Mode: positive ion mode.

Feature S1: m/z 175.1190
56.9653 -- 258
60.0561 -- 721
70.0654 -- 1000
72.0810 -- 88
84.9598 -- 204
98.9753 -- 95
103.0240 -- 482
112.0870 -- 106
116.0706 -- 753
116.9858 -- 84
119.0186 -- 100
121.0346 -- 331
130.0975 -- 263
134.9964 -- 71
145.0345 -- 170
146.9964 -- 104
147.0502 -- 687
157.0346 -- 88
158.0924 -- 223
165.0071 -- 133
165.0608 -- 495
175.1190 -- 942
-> Ion C6H15N4O2+, likely [M+H]+ of C6H14N4O2; structure open. Estimated probability 0.98. tR 21 s.
Structure candidates for C6H14N4O2 [M+H]+, most likely first: Arginine, NC(N)=NCCCC(N)C(=O)O (0.49); none of these (0.51)

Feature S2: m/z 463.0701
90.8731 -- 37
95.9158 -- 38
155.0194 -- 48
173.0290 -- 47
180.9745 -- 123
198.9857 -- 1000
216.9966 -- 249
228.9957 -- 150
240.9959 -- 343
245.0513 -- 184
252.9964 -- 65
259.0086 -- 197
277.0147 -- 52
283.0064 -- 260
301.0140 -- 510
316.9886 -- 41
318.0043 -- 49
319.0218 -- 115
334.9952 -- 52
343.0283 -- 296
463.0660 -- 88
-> Unassigned. tR 21 s.

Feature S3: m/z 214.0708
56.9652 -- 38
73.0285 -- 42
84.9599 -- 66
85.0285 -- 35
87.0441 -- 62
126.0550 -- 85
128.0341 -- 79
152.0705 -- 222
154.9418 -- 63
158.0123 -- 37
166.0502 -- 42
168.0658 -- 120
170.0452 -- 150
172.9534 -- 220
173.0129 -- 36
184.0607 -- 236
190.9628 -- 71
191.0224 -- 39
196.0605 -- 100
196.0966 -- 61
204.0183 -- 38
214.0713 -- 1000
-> The ion is C9H12NO5+. Estimated probability 0.99. tR 23 s.

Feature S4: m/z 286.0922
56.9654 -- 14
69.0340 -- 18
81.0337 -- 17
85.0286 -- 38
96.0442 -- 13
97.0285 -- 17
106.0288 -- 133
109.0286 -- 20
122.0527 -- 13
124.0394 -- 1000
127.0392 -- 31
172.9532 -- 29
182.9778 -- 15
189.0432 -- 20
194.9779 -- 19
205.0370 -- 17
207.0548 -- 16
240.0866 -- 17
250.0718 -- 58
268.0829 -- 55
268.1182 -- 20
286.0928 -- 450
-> The ion is C12H16NO7+. Estimated probability 1.00. tR 24 s.
Structure candidates, most likely first: Buchananine, O=C(OCC1OC(O)C(O)C(O)C1O)c1cccnc1 as [M+H]+ (0.25); O=CC(O)C(O)C(O)C(O)COC(=O)c1ccncc1 as [M+H]+ (0.06); O=CC(O)C(O)C(O)C(O)COC(=O)c1cccnc1 as [M+H]+ (0.05); N-Glucosylnicotinate, O=C(O)c1ccc[n+](C2OC(CO)C(O)C(O)C2O)c1 as [M]+ (0.03); none of these (0.61)

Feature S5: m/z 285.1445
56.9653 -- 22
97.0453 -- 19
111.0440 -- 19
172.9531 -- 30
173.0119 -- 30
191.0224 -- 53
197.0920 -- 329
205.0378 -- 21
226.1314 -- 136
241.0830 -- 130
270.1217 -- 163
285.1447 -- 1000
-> Best structure, with high confidence: Palythene, CC=CNC1=C(OC)C(=NCC(=O)O)CC(O)(CO)C1 (C13H20N2O5, [M+H]+). Estimated probability 0.95. tR 29 s.
Structure candidates for C13H20N2O5 [M+H]+, most likely first: Palythene, CC=CNC1=C(OC)C(=NCC(=O)O)CC(O)(CO)C1 (0.95); none of these (0.05)

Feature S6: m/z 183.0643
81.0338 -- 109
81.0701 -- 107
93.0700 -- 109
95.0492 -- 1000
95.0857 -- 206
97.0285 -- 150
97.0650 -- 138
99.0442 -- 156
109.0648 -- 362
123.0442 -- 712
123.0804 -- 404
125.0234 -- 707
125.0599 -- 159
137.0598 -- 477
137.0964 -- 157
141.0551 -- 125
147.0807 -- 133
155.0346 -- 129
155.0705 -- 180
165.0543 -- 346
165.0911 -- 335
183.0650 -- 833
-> The ion is C9H11O4+. Estimated probability 0.92. tR 30 s.

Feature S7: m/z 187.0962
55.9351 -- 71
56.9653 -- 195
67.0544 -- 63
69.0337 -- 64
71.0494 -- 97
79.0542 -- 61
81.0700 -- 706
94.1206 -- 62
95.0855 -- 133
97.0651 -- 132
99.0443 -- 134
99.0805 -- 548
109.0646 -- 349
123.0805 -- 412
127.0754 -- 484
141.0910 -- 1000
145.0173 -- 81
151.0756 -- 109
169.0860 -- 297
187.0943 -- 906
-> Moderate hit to Gabapentin Related Compound E, OC(=O)CC1(C(=O)O)CCCCC1; C9H14O4 as [M+H]+. The formula is firmer than the structure. tR 38 s.

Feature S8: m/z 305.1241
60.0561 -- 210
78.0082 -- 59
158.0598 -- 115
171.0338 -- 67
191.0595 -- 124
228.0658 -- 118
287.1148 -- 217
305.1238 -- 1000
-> The ion is C14H17N4O4+. Estimated probability 0.91. tR 39 s.

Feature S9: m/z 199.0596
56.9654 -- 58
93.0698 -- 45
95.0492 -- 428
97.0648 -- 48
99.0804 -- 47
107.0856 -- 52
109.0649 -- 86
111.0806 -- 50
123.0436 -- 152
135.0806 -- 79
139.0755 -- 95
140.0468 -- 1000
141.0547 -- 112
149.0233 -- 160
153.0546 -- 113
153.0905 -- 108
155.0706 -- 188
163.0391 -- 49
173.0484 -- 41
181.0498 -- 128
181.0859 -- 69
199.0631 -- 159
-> Ion C9H11O5+, likely [M+H]+ of C9H10O5; structure open. Estimated probability 0.99. tR 42 s.
Structure candidates for C9H10O5 [M+H]+, most likely first: Syringic acid, COc1cc(C(=O)O)cc(OC)c1O (0.12); 3-Hydroxy-4,5-dimethoxybenzoic acid, COc1cc(C(=O)O)cc(O)c1OC (0.09); none of these (0.79)

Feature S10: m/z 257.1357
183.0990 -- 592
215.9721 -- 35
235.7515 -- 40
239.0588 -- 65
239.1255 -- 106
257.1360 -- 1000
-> Ion C11H22NaO5+, likely [M+Na]+ of C11H22O5; structure open. Estimated probability 0.98. tR 78 s.

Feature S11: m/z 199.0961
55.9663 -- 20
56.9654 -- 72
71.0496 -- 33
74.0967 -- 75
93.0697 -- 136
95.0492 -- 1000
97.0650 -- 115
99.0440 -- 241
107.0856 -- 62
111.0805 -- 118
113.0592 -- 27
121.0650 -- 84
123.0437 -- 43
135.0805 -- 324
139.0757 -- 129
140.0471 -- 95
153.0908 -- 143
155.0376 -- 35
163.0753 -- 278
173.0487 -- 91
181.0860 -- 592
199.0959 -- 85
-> Ion C10H15O4+, likely [M+H]+ of C10H14O4; structure open. Estimated probability 0.83. tR 102 s.

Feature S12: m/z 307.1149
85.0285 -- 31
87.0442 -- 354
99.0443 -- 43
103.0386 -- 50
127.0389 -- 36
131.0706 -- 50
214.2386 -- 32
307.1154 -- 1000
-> Ion C14H20NaO6+, likely [M+Na]+ of C14H20O6; structure open. Estimated probability 0.91. tR 126 s.

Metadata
Organism: Homo sapiens
Mass spectrometer: Q Exactive
Treatment: bacteriophage therapy with antibiotics
Time: day 3
Method: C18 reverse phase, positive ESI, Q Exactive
Extract: ethanol-water (1:1)
Material: nasal cavity swab
Clinical group: Staphylococcus aureus device infection
Data set: Bacteriophage
